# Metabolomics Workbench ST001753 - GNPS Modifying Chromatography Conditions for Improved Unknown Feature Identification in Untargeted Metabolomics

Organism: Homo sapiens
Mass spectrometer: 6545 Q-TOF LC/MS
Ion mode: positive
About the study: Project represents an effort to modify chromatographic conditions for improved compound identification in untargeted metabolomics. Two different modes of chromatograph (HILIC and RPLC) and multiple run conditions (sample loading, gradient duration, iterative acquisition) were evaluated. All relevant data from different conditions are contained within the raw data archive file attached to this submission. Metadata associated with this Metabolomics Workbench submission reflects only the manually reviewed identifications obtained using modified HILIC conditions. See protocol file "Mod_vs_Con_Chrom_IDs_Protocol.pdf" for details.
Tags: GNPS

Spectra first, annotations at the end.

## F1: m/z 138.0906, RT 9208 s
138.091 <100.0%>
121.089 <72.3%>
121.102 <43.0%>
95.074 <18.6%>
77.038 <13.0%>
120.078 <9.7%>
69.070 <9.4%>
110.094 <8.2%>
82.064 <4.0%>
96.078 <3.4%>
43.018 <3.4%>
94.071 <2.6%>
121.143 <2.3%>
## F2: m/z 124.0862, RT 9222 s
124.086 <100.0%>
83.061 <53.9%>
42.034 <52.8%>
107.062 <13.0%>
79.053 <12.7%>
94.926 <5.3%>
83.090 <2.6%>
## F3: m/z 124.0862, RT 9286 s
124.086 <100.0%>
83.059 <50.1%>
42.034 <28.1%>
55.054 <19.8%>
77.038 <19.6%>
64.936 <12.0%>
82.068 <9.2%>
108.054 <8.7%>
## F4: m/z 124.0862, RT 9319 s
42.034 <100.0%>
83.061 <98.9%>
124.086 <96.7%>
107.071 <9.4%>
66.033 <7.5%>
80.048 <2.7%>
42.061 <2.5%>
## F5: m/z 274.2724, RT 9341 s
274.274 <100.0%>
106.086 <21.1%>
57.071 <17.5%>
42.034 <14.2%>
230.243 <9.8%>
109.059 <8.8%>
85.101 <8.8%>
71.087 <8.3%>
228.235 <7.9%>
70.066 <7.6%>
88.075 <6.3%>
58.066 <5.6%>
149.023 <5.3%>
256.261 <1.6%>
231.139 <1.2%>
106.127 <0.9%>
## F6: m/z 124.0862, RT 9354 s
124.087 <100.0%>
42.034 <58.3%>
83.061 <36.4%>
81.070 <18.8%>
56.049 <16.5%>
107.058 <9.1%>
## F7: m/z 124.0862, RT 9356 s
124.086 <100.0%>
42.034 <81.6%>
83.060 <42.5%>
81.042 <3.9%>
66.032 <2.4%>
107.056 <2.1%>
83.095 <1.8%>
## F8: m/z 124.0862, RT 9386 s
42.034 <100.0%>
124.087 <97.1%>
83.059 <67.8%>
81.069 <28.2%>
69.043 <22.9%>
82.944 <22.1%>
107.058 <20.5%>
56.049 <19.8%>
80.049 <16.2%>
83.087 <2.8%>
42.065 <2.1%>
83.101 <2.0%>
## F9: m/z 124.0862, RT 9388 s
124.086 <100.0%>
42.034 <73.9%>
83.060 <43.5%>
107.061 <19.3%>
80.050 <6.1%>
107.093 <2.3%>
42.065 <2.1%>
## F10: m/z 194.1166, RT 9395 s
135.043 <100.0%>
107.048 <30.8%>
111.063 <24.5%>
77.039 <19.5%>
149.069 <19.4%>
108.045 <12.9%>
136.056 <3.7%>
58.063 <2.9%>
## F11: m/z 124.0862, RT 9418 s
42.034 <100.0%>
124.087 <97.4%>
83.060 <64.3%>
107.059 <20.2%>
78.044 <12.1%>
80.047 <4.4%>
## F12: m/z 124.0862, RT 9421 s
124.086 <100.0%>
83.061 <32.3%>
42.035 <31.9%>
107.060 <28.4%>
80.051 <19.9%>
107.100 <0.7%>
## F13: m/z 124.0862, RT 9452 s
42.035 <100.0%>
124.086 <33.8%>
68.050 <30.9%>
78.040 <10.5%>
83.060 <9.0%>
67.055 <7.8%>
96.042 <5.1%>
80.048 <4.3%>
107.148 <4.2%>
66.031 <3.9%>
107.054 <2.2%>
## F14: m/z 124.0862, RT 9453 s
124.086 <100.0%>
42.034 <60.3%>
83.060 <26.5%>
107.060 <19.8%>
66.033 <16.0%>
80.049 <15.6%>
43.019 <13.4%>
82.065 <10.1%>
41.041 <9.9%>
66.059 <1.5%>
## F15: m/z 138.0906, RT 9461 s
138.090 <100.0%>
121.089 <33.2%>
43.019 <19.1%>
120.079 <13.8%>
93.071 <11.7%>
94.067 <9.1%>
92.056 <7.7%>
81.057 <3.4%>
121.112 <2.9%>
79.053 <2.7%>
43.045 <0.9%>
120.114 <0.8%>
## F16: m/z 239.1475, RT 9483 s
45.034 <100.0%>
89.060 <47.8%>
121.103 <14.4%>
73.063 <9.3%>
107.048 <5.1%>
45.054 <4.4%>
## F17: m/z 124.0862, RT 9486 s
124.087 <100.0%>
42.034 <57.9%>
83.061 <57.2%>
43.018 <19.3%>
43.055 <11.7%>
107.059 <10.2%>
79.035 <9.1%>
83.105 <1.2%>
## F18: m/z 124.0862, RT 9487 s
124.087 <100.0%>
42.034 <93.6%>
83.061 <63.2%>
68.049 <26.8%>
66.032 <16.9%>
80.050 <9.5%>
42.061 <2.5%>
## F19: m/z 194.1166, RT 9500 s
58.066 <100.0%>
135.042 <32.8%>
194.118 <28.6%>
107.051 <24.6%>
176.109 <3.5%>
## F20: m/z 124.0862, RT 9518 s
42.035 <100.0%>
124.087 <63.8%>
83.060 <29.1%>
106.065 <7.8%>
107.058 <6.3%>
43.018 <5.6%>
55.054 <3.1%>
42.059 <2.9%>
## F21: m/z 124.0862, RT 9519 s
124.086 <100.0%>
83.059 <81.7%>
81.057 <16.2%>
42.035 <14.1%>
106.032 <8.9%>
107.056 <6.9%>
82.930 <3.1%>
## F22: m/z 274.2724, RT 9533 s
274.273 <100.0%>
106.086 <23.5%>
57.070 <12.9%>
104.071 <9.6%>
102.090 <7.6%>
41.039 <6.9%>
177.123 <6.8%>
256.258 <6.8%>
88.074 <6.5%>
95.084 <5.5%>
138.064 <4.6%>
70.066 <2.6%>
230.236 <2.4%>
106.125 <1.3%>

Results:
F1 (138.0906): Composition C8H12NO+; not identified further.
Structure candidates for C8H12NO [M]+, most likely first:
  1-hydroxy-3,4,5-trimethylpyridin-1-ium, Cc1c[n+](O)cc(C)c1C, p=0.24
  1-hydroxy-2,4,6-trimethylpyridin-1-ium, Cc1cc(C)[n+](O)c(C)c1, p=0.08
  1-hydroxy-2,3,4-trimethylpyridin-1-ium, Cc1cc[n+](O)c(C)c1C, p=0.05
  1-hydroxy-2,4,5-trimethylpyridin-1-ium, Cc1cc(C)[n+](O)cc1C, p=0.04
  other, p=0.59
Assigned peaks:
  43.018 C2H3O+ (C6H9N lost)
  69.070 C5H9+ (C3H3NO lost)
  77.038 C6H5+ (C2H7NO lost)
  82.064 C5H8N+ (C3H4O lost)
  138.091 C8H12NO+ precursor
F2 (124.0862): Composition C6H10N3+; not identified further.
Assigned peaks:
  42.034 C2H4N+ (C4H6N2 lost)
  83.061 C4H7N2+ (C2H3N lost)
  107.062 C6H7N2+ (NH3 lost)
  124.086 C6H10N3+ precursor
F3 (124.0862): Composition C6H10N3+; not identified further.
Assigned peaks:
  42.034 C2H4N+ (C4H6N2 lost)
  55.054 C4H7+ (C2H3N3 lost)
  83.059 C4H7N2+ (C2H3N lost)
  124.086 C6H10N3+ precursor
F4 (124.0862): Composition C6H10N3+; not identified further.
Assigned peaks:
  42.034 C2H4N+ (C4H6N2 lost)
  66.033 C4H4N+ (C2H6N2 lost)
  83.061 C4H7N2+ (C2H3N lost)
  124.086 C6H10N3+ precursor
F5 (274.2724): Ion C16H36NO2+, likely [M+H]+ of C16H35NO2; structure open.
Structure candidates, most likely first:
  Lauryldiethanolamine, CCCCCCCCCCCCN(CCO)CCO as [M+H]+, p=0.39
  Methyl pentadecanoate, CCCCCCCCCCCCCCC(=O)OC as [M+NH4]+, p=0.05
  Palmitic acid, CCCCCCCCCCCCCCCC(=O)O as [M+NH4]+, p=0.05
  other, p=0.51
Assigned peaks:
  42.034 C2H4N+
  57.071 C4H9+
  58.066 C3H8N+
  70.066 C4H8N+
  71.087 C5H11+
  85.101 C6H13+ (C10H23NO2 lost)
  88.075 C4H10NO+ (C12H26O lost)
  106.086 C4H12NO2+ (C12H24 lost)
  256.261 C16H34NO+ (H2O lost)
  274.274 C16H36NO2+ precursor
F6 (124.0862): Composition C6H10N3+; not identified further.
Assigned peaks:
  42.034 C2H4N+ (C4H6N2 lost)
  56.049 C3H6N+ (C3H4N2 lost)
  83.061 C4H7N2+ (C2H3N lost)
  124.087 C6H10N3+ precursor
F7 (124.0862): Composition C6H10N3+; not identified further.
Assigned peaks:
  42.034 C2H4N+ (C4H6N2 lost)
  83.060 C4H7N2+ (C2H3N lost)
  124.086 C6H10N3+ precursor
F8 (124.0862): Composition C6H10N3+; not identified further.
Assigned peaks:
  42.034 C2H4N+ (C4H6N2 lost)
  56.049 C3H6N+ (C3H4N2 lost)
  69.043 C3H5N2+ (C3H5N lost)
  80.049 C5H6N+ (CH4N2 lost)
  83.059 C4H7N2+ (C2H3N lost)
  124.087 C6H10N3+ precursor
F9 (124.0862): Composition C6H10N3+; not identified further.
Assigned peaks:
  42.034 C2H4N+ (C4H6N2 lost)
  80.050 C5H6N+ (CH4N2 lost)
  83.060 C4H7N2+ (C2H3N lost)
  107.061 C6H7N2+ (NH3 lost)
  124.086 C6H10N3+ precursor
F10 (194.1166): Composition C11H16NO2+; not identified further.
Assigned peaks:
  77.039 C6H5+ (C5H11NO2 lost)
  107.048 C7H7O+ (C4H9NO lost)
  108.045 C6H6NO+ (C5H10O lost)
  135.043 C8H7O2+ (C3H9N lost)
F11 (124.0862): Composition C6H10N3+; not identified further.
Assigned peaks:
  42.034 C2H4N+ (C4H6N2 lost)
  83.060 C4H7N2+ (C2H3N lost)
  107.059 C6H7N2+ (NH3 lost)
  124.087 C6H10N3+ precursor
F12 (124.0862): Composition C6H10N3+; not identified further.
Assigned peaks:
  42.035 C2H4N+ (C4H6N2 lost)
  80.051 C5H6N+ (CH4N2 lost)
  83.061 C4H7N2+ (C2H3N lost)
  107.060 C6H7N2+ (NH3 lost)
  124.086 C6H10N3+ precursor
F13 (124.0862): Ion C6H10N3+, likely [M+H]+ of C6H9N3; structure open.
Structure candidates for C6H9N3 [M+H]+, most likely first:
  2,4,6-trimethyl-1,3,5-triazine, Cc1nc(C)nc(C)n1, p=0.14
  Cyanomethine, Cc1cc(N)nc(C)n1, p=0.09
  2,5-dimethylpyrimidin-4-amine, Cc1ncc(C)c(N)n1, p=0.03
  other, p=0.74
Assigned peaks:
  42.035 C2H4N+ (C4H6N2 lost)
  67.055 C5H7+ (CH3N3 lost)
  68.050 C4H6N+ (C2H4N2 lost)
  80.048 C5H6N+ (CH4N2 lost)
  83.060 C4H7N2+ (C2H3N lost)
  124.086 C6H10N3+ precursor
F14 (124.0862): Composition C6H10N3+; not identified further.
Assigned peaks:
  42.034 C2H4N+ (C4H6N2 lost)
  66.033 C4H4N+ (C2H6N2 lost)
  80.049 C5H6N+ (CH4N2 lost)
  82.065 C5H8N+ (CH2N2 lost)
  83.060 C4H7N2+ (C2H3N lost)
  107.060 C6H7N2+ (NH3 lost)
  124.086 C6H10N3+ precursor
F15 (138.0906): Ion C8H12NO+, likely [M+H]+ of C8H11NO; structure open.
Structure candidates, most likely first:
  CC1=CCC(C=NO)=CC1 as [M+H]+, p=0.13
  N-methyl-N-(2-methylphenyl)hydroxylamine, Cc1ccccc1N(C)O as [M+H]+, p=0.08
  C=C1CC[N+]2([O-])CCC=C12 as [M+H]+ (in silico), p=0.05
  3-ethyl-1-hydroxy-5-methylpyridin-1-ium, CCc1cc(C)c[n+](O)c1 as [M]+, p=0.05
  other, p=0.69
Assigned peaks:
  43.019 C2H3O+ (C6H9N lost)
  79.053 C6H7+ (C2H5NO lost)
  93.071 C7H9+ (CH3NO lost)
  120.079 C8H10N+ (H2O lost)
  138.090 C8H12NO+ precursor
F16 (239.1475): Ion C10H23O6+, likely [M+H]+ of C10H22O6; structure open. Class: Organooxygen compounds.
Structure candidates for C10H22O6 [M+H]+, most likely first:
  pentaethylene glycol, OCCOCCOCCOCCOCCO, p=0.30
  other, p=0.70
Assigned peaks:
  45.034 C2H5O+ (C8H18O5 lost)
  73.063 C4H9O+ (C6H14O5 lost)
  89.060 C4H9O2+ (C6H14O4 lost)
  107.048 C7H7O+ (C3H16O5 lost)
  121.103 C9H13+ (CH10O6 lost)
F17 (124.0862): Composition C6H10N3+; not identified further.
Assigned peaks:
  42.034 C2H4N+ (C4H6N2 lost)
  43.055 C3H7+ (C3H3N3 lost)
  83.061 C4H7N2+ (C2H3N lost)
  107.059 C6H7N2+ (NH3 lost)
  124.087 C6H10N3+ precursor
F18 (124.0862): Composition C6H10N3+; not identified further.
Assigned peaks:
  42.034 C2H4N+ (C4H6N2 lost)
  66.032 C4H4N+ (C2H6N2 lost)
  68.049 C4H6N+ (C2H4N2 lost)
  80.050 C5H6N+ (CH4N2 lost)
  83.061 C4H7N2+ (C2H3N lost)
  124.087 C6H10N3+ precursor
F19 (194.1166): Ion C11H16NO2+, likely [M+H]+ of C11H15NO2; structure open.
Structure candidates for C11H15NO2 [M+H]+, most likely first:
  Butyl 4-aminobenzoate, CCCCOC(=O)c1ccc(N)cc1, p=0.29
  other, p=0.71
Assigned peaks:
  58.066 C3H8N+ (C8H8O2 lost)
  194.118 C11H16NO2+ precursor
F20 (124.0862): Composition C6H10N3+; not identified further.
Assigned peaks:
  42.035 C2H4N+ (C4H6N2 lost)
  83.060 C4H7N2+ (C2H3N lost)
  124.087 C6H10N3+ precursor
F21 (124.0862): Composition C6H10N3+; not identified further.
Assigned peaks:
  42.035 C2H4N+ (C4H6N2 lost)
  83.059 C4H7N2+ (C2H3N lost)
  124.086 C6H10N3+ precursor
F22 (274.2724): Composition C16H36NO2+; not identified further. Class: Fatty Acyls.
Assigned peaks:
  41.039 C3H5+
  57.070 C4H9+
  95.084 C7H11+ (C9H25NO2 lost)
  274.273 C16H36NO2+ precursor
